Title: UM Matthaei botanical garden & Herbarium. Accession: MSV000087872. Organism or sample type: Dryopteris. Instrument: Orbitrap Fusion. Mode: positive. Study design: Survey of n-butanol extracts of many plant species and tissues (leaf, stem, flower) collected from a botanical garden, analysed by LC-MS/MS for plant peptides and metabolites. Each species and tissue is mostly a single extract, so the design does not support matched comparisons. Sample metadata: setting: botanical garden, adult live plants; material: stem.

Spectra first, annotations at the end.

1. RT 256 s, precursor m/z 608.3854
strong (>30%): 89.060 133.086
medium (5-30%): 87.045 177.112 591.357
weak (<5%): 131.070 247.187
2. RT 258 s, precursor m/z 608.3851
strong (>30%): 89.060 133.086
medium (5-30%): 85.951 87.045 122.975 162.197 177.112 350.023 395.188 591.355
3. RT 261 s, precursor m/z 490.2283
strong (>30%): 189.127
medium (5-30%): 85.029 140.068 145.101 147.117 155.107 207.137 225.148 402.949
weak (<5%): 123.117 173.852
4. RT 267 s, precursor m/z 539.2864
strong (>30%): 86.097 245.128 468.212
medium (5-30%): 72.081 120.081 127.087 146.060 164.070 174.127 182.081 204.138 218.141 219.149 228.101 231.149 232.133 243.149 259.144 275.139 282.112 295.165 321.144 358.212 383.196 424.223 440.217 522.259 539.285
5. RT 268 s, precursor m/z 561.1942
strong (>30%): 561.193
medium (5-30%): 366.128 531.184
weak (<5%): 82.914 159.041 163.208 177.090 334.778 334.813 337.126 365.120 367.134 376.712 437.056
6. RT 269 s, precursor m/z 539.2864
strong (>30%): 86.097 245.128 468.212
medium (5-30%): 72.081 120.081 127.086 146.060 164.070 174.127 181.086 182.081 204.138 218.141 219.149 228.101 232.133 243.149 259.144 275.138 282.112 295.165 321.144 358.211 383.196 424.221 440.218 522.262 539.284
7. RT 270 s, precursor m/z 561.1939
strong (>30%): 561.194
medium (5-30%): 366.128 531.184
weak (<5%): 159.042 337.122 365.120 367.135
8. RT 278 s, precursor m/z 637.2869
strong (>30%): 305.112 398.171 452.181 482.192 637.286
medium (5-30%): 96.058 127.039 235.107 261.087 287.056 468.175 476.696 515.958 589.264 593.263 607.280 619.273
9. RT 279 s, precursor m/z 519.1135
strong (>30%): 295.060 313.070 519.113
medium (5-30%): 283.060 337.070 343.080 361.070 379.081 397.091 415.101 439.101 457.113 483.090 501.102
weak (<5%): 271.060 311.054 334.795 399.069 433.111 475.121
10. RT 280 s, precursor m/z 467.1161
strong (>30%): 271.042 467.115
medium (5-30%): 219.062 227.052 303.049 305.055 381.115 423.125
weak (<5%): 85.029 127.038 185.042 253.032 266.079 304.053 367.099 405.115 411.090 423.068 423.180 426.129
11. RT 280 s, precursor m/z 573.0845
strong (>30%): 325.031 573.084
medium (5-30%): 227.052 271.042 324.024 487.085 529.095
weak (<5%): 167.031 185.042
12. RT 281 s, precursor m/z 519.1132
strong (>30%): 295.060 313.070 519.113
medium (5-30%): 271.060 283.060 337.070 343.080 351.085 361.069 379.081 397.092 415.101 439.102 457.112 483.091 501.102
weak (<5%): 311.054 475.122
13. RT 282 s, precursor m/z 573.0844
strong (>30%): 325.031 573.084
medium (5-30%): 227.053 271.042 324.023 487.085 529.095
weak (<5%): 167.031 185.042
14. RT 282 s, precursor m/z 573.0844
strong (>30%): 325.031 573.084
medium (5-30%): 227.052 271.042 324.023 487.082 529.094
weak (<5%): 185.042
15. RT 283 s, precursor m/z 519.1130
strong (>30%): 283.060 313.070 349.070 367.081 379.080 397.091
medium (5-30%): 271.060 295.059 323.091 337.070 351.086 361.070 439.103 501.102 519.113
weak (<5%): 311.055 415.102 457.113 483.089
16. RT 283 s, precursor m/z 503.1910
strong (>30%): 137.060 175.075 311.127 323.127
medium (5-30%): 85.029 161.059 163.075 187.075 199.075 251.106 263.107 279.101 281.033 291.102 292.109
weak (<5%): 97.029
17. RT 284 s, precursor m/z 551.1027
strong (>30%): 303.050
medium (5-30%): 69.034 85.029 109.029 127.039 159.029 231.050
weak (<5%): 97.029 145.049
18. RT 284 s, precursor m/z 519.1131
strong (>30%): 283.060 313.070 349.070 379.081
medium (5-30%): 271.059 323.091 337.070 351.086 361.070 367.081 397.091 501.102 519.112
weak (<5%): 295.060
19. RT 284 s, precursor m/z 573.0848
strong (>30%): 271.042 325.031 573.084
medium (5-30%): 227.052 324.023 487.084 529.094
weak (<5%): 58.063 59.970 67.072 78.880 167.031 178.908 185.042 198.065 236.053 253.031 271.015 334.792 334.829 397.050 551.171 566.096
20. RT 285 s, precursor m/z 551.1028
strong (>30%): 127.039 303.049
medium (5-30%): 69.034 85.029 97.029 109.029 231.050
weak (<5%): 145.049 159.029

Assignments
1 (608.3854): C26H54O14, [M+NH4]+: HO-PEG13-OH or an isomer (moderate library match). OCCOCCOCCOCCOCCOCCOCCOCCOCCOCCOCCOCCOCCO.
Peaks: 177.112 = C8H17O4+; 133.086 = C6H13O3+; 89.060 = C4H9O2+; 87.045 = C4H7O2+
2 (608.3851): HO-PEG13-OH, OCCOCCOCCOCCOCCOCCOCCOCCOCCOCCOCCOCCOCCO; C26H54O14, [M+NH4]+. No standard was run. Class: Organooxygen compounds.
Candidates for C26H54O14 [M+NH4]+, with the chance of each: 0.95 HO-PEG13-OH, OCCOCCOCCOCCOCCOCCOCCOCCOCCOCCOCCOCCOCCO; 0.05 something else
Peaks: 177.112 = C8H17O4+; 133.086 = C6H13O3+; 89.060 = C4H9O2+; 87.045 = C4H7O2+
3 (490.2283): Likely formula C22H32O11 ([M+NH4]+, ion C22H36NO11+). Estimated probability 0.96.
Peaks: 225.148 = C13H21O3+; 207.137 = C13H19O2+; 189.127 = C13H17O+; 155.107 = C9H15O2+; 147.117 = C11H15+; 145.101 = C11H13+; 123.117 = C9H15+; 85.029 = C4H5O2+
4 (539.2864): Likely formula C29H38N4O6 ([M+H]+, ion C29H39N4O6+). Estimated probability 0.98.
Candidates for C29H38N4O6 [M+H]+, with the chance of each: 0.10 CCC(C)C1NC(=O)C(NC(=O)C(N)C(C)C)C(c2ccccc2)Oc2ccc(cc2)CC(C(=O)O)NC1=O (in silico); 0.03 CC(C)CC1NC(=O)C(NC(=O)C(N)C(C)C)C(c2ccccc2)Oc2ccc(cc2)CC(C(=O)O)NC1=O (in silico); 0.87 something else
Peaks: 539.285 = C29H39N4O6+ (precursor); 522.259 = C29H36N3O6+; 468.212 = C25H30N3O6+; 440.217 = C24H30N3O5+; 424.223 = C24H30N3O4+; 383.196 = C22H27N2O4+; 358.212 = C20H28N3O3+; 321.144 = C16H21N2O5+; 295.165 = C15H23N2O4+; 282.112 = C17H16NO3+; 275.139 = C15H19N2O3+; 259.144 = C15H19N2O2+; 245.128 = C14H17N2O2+; 243.149 = C15H19N2O+; 232.133 = C14H18NO2+; 231.149 = C14H19N2O+; 228.101 = C14H14NO2+; 219.149 = C13H19N2O+; 218.141 = C13H18N2O+•; 204.138 = C13H18NO+; 182.081 = C9H12NO3+; 174.127 = C12H16N+; 164.070 = C9H10NO2+; 146.060 = C9H8NO+; 127.087 = C6H11N2O+; 120.081 = C8H10N+; 86.097 = C5H12N+; 72.081 = C4H10N+
5 (561.1942): Likely formula C26H34O12 ([M+Na]+, ion C26H34NaO12+). Estimated probability 0.93.
Candidates for C26H34O12 [M+Na]+, with the chance of each: 0.14 COc1cc(C(=O)C(CO)Oc2ccc(CCCOC3OC(CO)C(O)C(O)C3O)cc2OC)ccc1O (in silico); 0.86 something else
Peaks: 561.193 = C26H34NaO12+ (precursor); 531.184 = C25H32NaO11+; 366.128 = C16H23NaO8+•; 365.120 = C16H22NaO8+; 337.126 = C15H22NaO7+; 159.041 = C8H8NaO2+
6 (539.2864): Likely formula C29H38N4O6 ([M+H]+, ion C29H39N4O6+). Estimated probability 0.97.
Candidates for C29H38N4O6 [M+H]+, with the chance of each: 0.10 CCC(C)C1NC(=O)C(NC(=O)C(N)C(C)C)C(c2ccccc2)Oc2ccc(cc2)CC(C(=O)O)NC1=O (in silico); 0.03 CC(C)CC1NC(=O)C(NC(=O)C(N)C(C)C)C(c2ccccc2)Oc2ccc(cc2)CC(C(=O)O)NC1=O (in silico); 0.87 something else
Peaks: 539.284 = C29H39N4O6+ (precursor); 522.262 = C29H36N3O6+; 468.212 = C25H30N3O6+; 440.218 = C24H30N3O5+; 424.221 = C24H30N3O4+; 383.196 = C22H27N2O4+; 321.144 = C16H21N2O5+; 295.165 = C15H23N2O4+; 282.112 = C17H16NO3+; 259.144 = C15H19N2O2+; 245.128 = C14H17N2O2+; 243.149 = C15H19N2O+; 232.133 = C14H18NO2+; 228.101 = C14H14NO2+; 219.149 = C13H19N2O+; 218.141 = C13H18N2O+•; 204.138 = C13H18NO+; 182.081 = C9H12NO3+; 181.086 = C10H13O3+; 174.127 = C12H16N+; 164.070 = C9H10NO2+; 146.060 = C9H8NO+; 127.086 = C6H11N2O+; 120.081 = C8H10N+; 86.097 = C5H12N+; 72.081 = C4H10N+
7 (561.1939): Likely formula C26H34O12 ([M+Na]+, ion C26H34NaO12+).
Candidates for C26H34O12 [M+Na]+, with the chance of each: 0.14 COc1cc(C(=O)C(CO)Oc2ccc(CCCOC3OC(CO)C(O)C(O)C3O)cc2OC)ccc1O (in silico); 0.86 something else
Peaks: 561.194 = C26H34NaO12+ (precursor); 531.184 = C25H32NaO11+; 367.135 = C16H24NaO8+; 366.128 = C16H23NaO8+•; 365.120 = C16H22NaO8+; 159.042 = C8H8NaO2+
8 (637.2869): Ion C32H36F3N8O3+; neutral C32H35F3N8O3, RDBE 18; structure open.
Peaks: 637.286 = C32H36F3N8O3+ (precursor); 619.273 = C32H34F3N8O2+; 593.263 = C30H32F3N8O2+; 589.264 = C31H32F3N8O+; 127.039 = C6H7O3+
9 (519.1135): Likely formula C24H22O13 ([M+H]+, ion C24H23O13+).
Peaks: 519.113 = C24H23O13+ (precursor); 501.102 = C24H21O12+; 457.113 = C23H21O10+; 439.101 = C23H19O9+; 433.111 = C21H21O10+; 415.101 = C21H19O9+; 397.091 = C21H17O8+; 379.081 = C21H15O7+; 361.070 = C21H13O6+; 343.080 = C18H15O7+; 337.070 = C19H13O6+; 313.070 = C17H13O6+; 311.054 = C17H11O6+; 295.060 = C17H11O5+; 283.060 = C16H11O5+; 271.060 = C15H11O5+
10 (467.1161): Likely formula C19H24O12 ([M+Na]+, ion C19H24NaO12+). Class: Organooxygen compounds.
Peaks: 467.115 = C19H24NaO12+ (precursor); 423.125 = C18H24NaO10+; 411.090 = C16H20NaO11+; 405.115 = C18H22NaO9+; 381.115 = C16H22NaO9+; 367.099 = C15H20NaO9+; 303.049 = C13H12NaO7+; 271.042 = C9H12NaO8+; 253.032 = C9H10NaO7+; 227.052 = C8H12NaO6+; 219.062 = C10H12NaO4+; 185.042 = C6H10NaO5+; 127.038 = C6H7O3+; 85.029 = C4H5O2+
11 (573.0845): [M+Na]+ of C24H22O15. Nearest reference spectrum Quercetin 3-O-malonylglucoside, O=C(O)CC(=O)OCC1OC(Oc2c(-c3ccc(O)c(O)c3)oc3cc(O)cc(O)c3c2=O)C(O)C(O)C1O; the fit is partial, so an isomer is as likely. Belongs to Phenylpropanoids and polyketides / Flavonoids.
Peaks: 573.084 = C24H22NaO15+ (precursor); 529.095 = C23H22NaO13+; 487.085 = C21H20NaO12+; 325.031 = C15H10NaO7+; 324.024 = C15H9NaO7+•; 271.042 = C9H12NaO8+; 227.052 = C8H12NaO6+; 185.042 = C6H10NaO5+; 167.031 = C6H8NaO4+
12 (519.1132): Likely formula C24H22O13 ([M+H]+, ion C24H23O13+).
Peaks: 519.113 = C24H23O13+ (precursor); 501.102 = C24H21O12+; 483.091 = C24H19O11+; 475.122 = C23H23O11+; 457.112 = C23H21O10+; 439.102 = C23H19O9+; 415.101 = C21H19O9+; 397.092 = C21H17O8+; 379.081 = C21H15O7+; 361.069 = C21H13O6+; 351.085 = C20H15O6+; 343.080 = C18H15O7+; 337.070 = C19H13O6+; 313.070 = C17H13O6+; 311.054 = C17H11O6+; 295.060 = C17H11O5+; 283.060 = C16H11O5+; 271.060 = C15H11O5+
13 (573.0844): Tentative: Quercetin 3-O-malonylglucoside (C24H22O15, [M+Na]+), O=C(O)CC(=O)OCC1OC(Oc2c(-c3ccc(O)c(O)c3)oc3cc(O)cc(O)c3c2=O)C(O)C(O)C1O, or a close isomer. Class: Flavonoids.
Peaks: 573.084 = C24H22NaO15+ (precursor); 529.095 = C23H22NaO13+; 487.085 = C21H20NaO12+; 325.031 = C15H10NaO7+; 324.023 = C15H9NaO7+•; 271.042 = C9H12NaO8+; 227.053 = C8H12NaO6+; 185.042 = C6H10NaO5+; 167.031 = C6H8NaO4+
14 (573.0844): Level 3: C24H22O15 | [M+Na]+ | Quercetin 3-O-malonylglucoside or isomer | O=C(O)CC(=O)OCC1OC(Oc2c(-c3ccc(O)c(O)c3)oc3cc(O)cc(O)c3c2=O)C(O)C(O)C1O.
Peaks: 573.084 = C24H22NaO15+ (precursor); 529.094 = C23H22NaO13+; 325.031 = C15H10NaO7+; 324.023 = C15H9NaO7+•; 271.042 = C9H12NaO8+; 227.052 = C8H12NaO6+; 185.042 = C6H10NaO5+
15 (519.1130): Likely formula C24H22O13 ([M+H]+, ion C24H23O13+). Class: Flavonoids. Estimated probability 1.00.
Peaks: 519.113 = C24H23O13+ (precursor); 501.102 = C24H21O12+; 457.113 = C23H21O10+; 439.103 = C23H19O9+; 415.102 = C21H19O9+; 397.091 = C21H17O8+; 379.080 = C21H15O7+; 367.081 = C20H15O7+; 361.070 = C21H13O6+; 351.086 = C20H15O6+; 349.070 = C20H13O6+; 337.070 = C19H13O6+; 323.091 = C19H15O5+; 313.070 = C17H13O6+; 311.055 = C17H11O6+; 295.059 = C17H11O5+; 283.060 = C16H11O5+; 271.060 = C15H11O5+
16 (503.1910): Composition C26H31O10+; not identified further.
Peaks: 323.127 = C20H19O4+; 311.127 = C19H19O4+; 291.102 = C19H15O3+; 279.101 = C18H15O3+; 263.107 = C18H15O2+; 251.106 = C17H15O2+; 199.075 = C13H11O2+; 187.075 = C12H11O2+; 175.075 = C11H11O2+; 163.075 = C10H11O2+; 161.059 = C10H9O2+; 137.060 = C8H9O2+; 97.029 = C5H5O2+; 85.029 = C4H5O2+
17 (551.1027): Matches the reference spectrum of Quercetin 3-O-malonylglucoside. Formula C24H22O15, ion [M+H]+, structure OC1C(O)C(COC(=O)CC(=O)O)OC(Oc2c(-c3ccc(O)c(O)c3)oc3cc(O)cc(O)c3c2=O)C1O. Isomers are not excluded. Compound class: Flavonoids.
Peaks: 303.050 = C15H11O7+; 231.050 = C9H11O7+; 159.029 = C6H7O5+; 145.049 = C6H9O4+; 127.039 = C6H7O3+; 109.029 = C6H5O2+; 97.029 = C5H5O2+; 85.029 = C4H5O2+; 69.034 = C4H5O+
18 (519.1131): Likely formula C24H22O13 ([M+H]+, ion C24H23O13+). Class: Flavonoids.
Peaks: 519.112 = C24H23O13+ (precursor); 501.102 = C24H21O12+; 397.091 = C21H17O8+; 379.081 = C21H15O7+; 367.081 = C20H15O7+; 361.070 = C21H13O6+; 351.086 = C20H15O6+; 349.070 = C20H13O6+; 337.070 = C19H13O6+; 323.091 = C19H15O5+; 313.070 = C17H13O6+; 295.060 = C17H11O5+; 283.060 = C16H11O5+; 271.059 = C15H11O5+
19 (573.0848): C24H22O15, [M+Na]+: Quercetin 3-O-malonylglucoside or an isomer (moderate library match). O=C(O)CC(=O)OCC1OC(Oc2c(-c3ccc(O)c(O)c3)oc3cc(O)cc(O)c3c2=O)C(O)C(O)C1O. Class: Phenylpropanoids and polyketides > Flavonoids.
Peaks: 573.084 = C24H22NaO15+ (precursor); 529.094 = C23H22NaO13+; 487.084 = C21H20NaO12+; 325.031 = C15H10NaO7+; 324.023 = C15H9NaO7+•; 271.042 = C9H12NaO8+; 227.052 = C8H12NaO6+; 185.042 = C6H10NaO5+
20 (551.1028): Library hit: Quercetin 3-O-malonylglucoside; C24H22O15; [M+H]+; O=C(O)CC(=O)OCC1OC(Oc2c(-c3ccc(O)c(O)c3)oc3cc(O)cc(O)c3c2=O)C(O)C(O)C1O. Stereochemistry is not determined. Compound class: Phenylpropanoids and polyketides / Flavonoids.
Peaks: 303.049 = C15H11O7+; 231.050 = C9H11O7+; 159.029 = C6H7O5+; 145.049 = C6H9O4+; 127.039 = C6H7O3+; 109.029 = C6H5O2+; 97.029 = C5H5O2+; 85.029 = C4H5O2+; 69.034 = C4H5O+
